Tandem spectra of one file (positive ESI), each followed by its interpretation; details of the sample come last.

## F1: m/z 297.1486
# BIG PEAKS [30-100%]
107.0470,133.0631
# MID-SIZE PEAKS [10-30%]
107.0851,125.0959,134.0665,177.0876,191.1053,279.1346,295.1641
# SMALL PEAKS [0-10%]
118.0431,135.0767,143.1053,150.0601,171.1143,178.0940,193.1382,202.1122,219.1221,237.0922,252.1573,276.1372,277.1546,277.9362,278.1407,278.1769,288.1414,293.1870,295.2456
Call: The ion is C19H21O3+. Confidence 0.97. RT 3.1 min.
Annotated peaks: 107.0851 C8H11+ | 125.0959 C8H13O+ | 133.0631 C9H9O+ | 143.1053 C8H15O2+ | 191.1053 C12H15O2+
Structure candidates for C19H20O3 [M+H]+, most likely first: 1,7-bis(4-hydroxyphenyl)-6-hepten-3-one, O=C(CCC=Cc1ccc(O)cc1)CCc1ccc(O)cc1: 0.09 | Oc1ccc(CCC2CC=CC(c3ccc(O)cc3)O2)cc1: 0.05 | none of these: 0.86

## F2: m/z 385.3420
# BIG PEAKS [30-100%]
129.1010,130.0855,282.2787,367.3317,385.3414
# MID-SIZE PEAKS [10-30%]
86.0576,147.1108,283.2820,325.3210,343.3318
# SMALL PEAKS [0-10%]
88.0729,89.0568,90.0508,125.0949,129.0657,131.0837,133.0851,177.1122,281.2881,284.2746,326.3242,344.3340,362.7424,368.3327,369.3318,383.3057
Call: C22H45N2O3+; most likely C22H44N2O3 as [M+H]+. No structure assigned. Confidence 0.99. RT 6.3 min.
Annotated peaks: 129.1010 C6H13N2O+ | 130.0855 C6H12NO2+ | 282.2787 C18H36NO+ | 325.3210 C20H41N2O+ | 385.3414 C22H45N2O3+ precursor
Structure candidates for C22H44N2O3 [M+H]+, most likely first: CCCCCCCCCCCCCCCC(=O)NCCN(CCO)C(C)=O (in silico): 0.16 | none of these: 0.84

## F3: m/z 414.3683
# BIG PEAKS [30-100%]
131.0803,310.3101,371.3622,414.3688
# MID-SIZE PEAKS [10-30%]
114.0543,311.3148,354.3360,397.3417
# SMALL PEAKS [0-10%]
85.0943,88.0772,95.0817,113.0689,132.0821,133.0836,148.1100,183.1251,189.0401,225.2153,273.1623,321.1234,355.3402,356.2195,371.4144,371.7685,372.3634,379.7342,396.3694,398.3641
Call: C23H48N3O3+; most likely C23H47N3O3 as [M+H]+. No structure assigned. Confidence 0.95. RT 6.8 min.
Annotated peaks: 114.0543 C5H8NO2+ | 131.0803 C5H11N2O2+ | 310.3101 C20H40NO+ | 354.3360 C22H44NO2+ | 371.3622 C22H47N2O2+ | 397.3417 C23H45N2O3+ | 414.3688 C23H48N3O3+ precursor
Structure candidates for C23H47N3O3 [M+H]+, most likely first: N-[2-[carbamoyl(2-hydroxyethyl)amino]ethyl]octadecanamide, CCCCCCCCCCCCCCCCCC(=O)NCCN(CCO)C(N)=O: 0.48 | none of these: 0.52

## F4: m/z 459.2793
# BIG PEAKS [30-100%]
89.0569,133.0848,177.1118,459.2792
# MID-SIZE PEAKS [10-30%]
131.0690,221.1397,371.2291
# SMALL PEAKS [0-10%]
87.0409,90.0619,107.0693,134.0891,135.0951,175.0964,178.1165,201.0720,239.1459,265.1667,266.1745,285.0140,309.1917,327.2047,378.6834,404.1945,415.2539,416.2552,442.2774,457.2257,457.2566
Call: [M+H]+ of decaethylene glycol (C20H42O11); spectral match. C(COCCOCCO)OCCOCCOCCOCCOCCOCCOCCO. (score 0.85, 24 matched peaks). RT 2.5 min.
Annotated peaks: 107.0693 C4H11O3+ (*OCCOCCO) | 131.0690 C6H11O3+ | 175.0964 C8H15O4+ | 459.2792 C20H43O11+ precursor

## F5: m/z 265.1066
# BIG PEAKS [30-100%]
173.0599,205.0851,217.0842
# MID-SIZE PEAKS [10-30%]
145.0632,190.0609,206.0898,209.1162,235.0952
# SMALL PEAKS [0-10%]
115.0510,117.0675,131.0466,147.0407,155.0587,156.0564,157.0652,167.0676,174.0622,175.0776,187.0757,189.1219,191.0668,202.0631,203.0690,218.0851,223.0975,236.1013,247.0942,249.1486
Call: The ion is C14H17O5+. Confidence 1.00. RT 2.9 min.
Annotated peaks: 145.0632 C10H9O+ | 190.0609 C11H10O3+• | 203.0690 C12H11O3+ | 205.0851 C12H13O3+ | 209.1162 C12H17O3+ | 217.0842 C13H13O3+ | 235.0952 C13H15O4+ | 247.0942 C14H15O4+

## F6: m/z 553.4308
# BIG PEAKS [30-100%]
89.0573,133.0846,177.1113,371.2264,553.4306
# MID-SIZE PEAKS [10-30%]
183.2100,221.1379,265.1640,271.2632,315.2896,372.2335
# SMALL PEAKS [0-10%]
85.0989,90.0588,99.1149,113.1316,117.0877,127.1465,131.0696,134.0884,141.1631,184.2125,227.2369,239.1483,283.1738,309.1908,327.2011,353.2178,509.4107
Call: C29H61O9+; most likely C29H60O9 as [M+H]+. No structure assigned. Confidence 0.98. RT 6.6 min.
Annotated peaks: 113.1316 C8H17+ | 127.1465 C9H19+ | 141.1631 C10H21+ | 183.2100 C13H27+ | 221.1379 C10H21O5+ | 265.1640 C12H25O6+ | 283.1738 C12H27O7+ | 371.2264 C16H35O9+ | 553.4306 C29H61O9+ precursor
Structure candidates for C29H60O9 [M+H]+, most likely first: CCCCCCCCCCCCCOCCOCCOCCOCCOCCOCCOCCOCCO: 0.36 | CC(C)CCCCCCCCCCOCCOCCOCCOCCOCCOCCOCCOCCO: 0.05 | none of these: 0.59

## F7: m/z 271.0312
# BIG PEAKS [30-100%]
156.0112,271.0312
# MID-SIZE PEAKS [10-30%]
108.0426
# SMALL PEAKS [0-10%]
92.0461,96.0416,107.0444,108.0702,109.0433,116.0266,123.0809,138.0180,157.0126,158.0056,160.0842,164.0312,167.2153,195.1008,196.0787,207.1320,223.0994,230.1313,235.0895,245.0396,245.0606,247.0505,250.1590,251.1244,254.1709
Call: [M+H]+, C9H10N4O2S2, Cc1nnc(NS(=O)(=O)c2ccc(N)cc2)s1, sulfamethizole [level 2]. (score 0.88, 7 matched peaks). RT 2.1 min.
Annotated peaks: 108.0426 C4H4N4+• | 116.0266 C3H6N3S+ | 156.0112 C6H6NO2S+ (*S(=O)(=O)c1ccc(N)cc1) | 271.0312 C9H11N4O2S2+ precursor

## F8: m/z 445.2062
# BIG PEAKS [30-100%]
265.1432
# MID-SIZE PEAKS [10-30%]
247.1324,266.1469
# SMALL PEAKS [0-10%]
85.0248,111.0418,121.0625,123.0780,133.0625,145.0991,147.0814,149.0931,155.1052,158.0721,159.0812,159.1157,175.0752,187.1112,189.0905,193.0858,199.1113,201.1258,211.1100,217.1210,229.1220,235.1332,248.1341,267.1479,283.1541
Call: Level 2: C21H32O10 | [M+H]+ | CC(C=CC1(O)C2(C)COC1(C)CC(OC1OC(CO)C(O)C(O)C1O)C2)=CC(=O)O Stereochemistry is not determined. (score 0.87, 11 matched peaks). RT 2.3 min.
Annotated peaks: 155.1052 C9H15O2+ | 187.1112 C13H15O+ | 193.0858 C11H13O3+ | 199.1113 C14H15O+ | 211.1100 C15H15O+ | 217.1210 C14H17O2+ | 229.1220 C15H17O2+ | 247.1324 C15H19O3+ | 265.1432 C15H21O4+

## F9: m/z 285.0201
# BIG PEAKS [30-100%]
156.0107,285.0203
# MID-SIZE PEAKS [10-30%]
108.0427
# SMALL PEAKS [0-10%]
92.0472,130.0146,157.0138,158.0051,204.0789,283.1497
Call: [M+H]+ of C10H9ClN4O2S: Sulfachloropyridazine, Nc1ccc(S(=O)(=O)Nc2ccc(Cl)nn2)cc1. Confidence 0.91. RT 2.4 min.
Annotated peaks: 108.0427 C4H4N4+• | 156.0107 C6H6NO2S+ (*S(=O)(=O)c1ccc(N)cc1) | 285.0203 C10H10ClN4O2S+ precursor
Structure candidates for C10H9ClN4O2S [M+H]+, most likely first: Sulfachloropyridazine, Nc1ccc(S(=O)(=O)Nc2ccc(Cl)nn2)cc1: 0.91 | Sulfaclozine, Nc1ccc(S(=O)(=O)Nc2cncc(Cl)n2)cc1: 0.04 | none of these: 0.05

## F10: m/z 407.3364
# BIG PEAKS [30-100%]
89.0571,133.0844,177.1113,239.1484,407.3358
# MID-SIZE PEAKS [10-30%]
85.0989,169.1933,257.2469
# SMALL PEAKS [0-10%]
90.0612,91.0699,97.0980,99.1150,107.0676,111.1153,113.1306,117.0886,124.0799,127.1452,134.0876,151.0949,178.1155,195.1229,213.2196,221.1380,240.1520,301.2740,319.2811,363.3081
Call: [M+H]+ of Laureth-5 (C22H46O6); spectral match. C(CCCCCCCCCCC)OCCOCCOCCOCCOCCO Branching and double-bond position are not determined by this spectrum. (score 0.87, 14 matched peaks). RT 6.5 min.
Annotated peaks: 111.1153 C8H15+ | 151.0949 C6H15O4+ | 169.1933 C12H25+ | 239.1484 C10H23O6+ | 407.3358 C22H47O6+ precursor

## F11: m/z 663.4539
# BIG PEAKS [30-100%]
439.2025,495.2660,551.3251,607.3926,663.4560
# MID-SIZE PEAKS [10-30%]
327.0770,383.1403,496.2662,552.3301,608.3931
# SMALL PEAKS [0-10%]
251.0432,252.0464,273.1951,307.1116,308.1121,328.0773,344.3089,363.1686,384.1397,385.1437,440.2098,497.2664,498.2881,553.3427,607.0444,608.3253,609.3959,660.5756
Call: Tris(2,4-di-tert-butylphenyl)phosphate, C42H63O4P, [M+H]+, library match (level 2). SMILES c1cc(OP(=O)(Oc2ccc(C(C)(C)C)cc2C(C)(C)C)Oc2ccc(C(C)(C)C)cc2C(C)(C)C)c(C(C)(C)C)cc1C(C)(C)C. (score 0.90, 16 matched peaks). RT 10.1 min.
Annotated peaks: 327.0770 C18H16O4P+ | 383.1403 C22H24O4P+ | 439.2025 C26H32O4P+ | 551.3251 C34H48O4P+ | 663.4560 C42H64O4P+ precursor
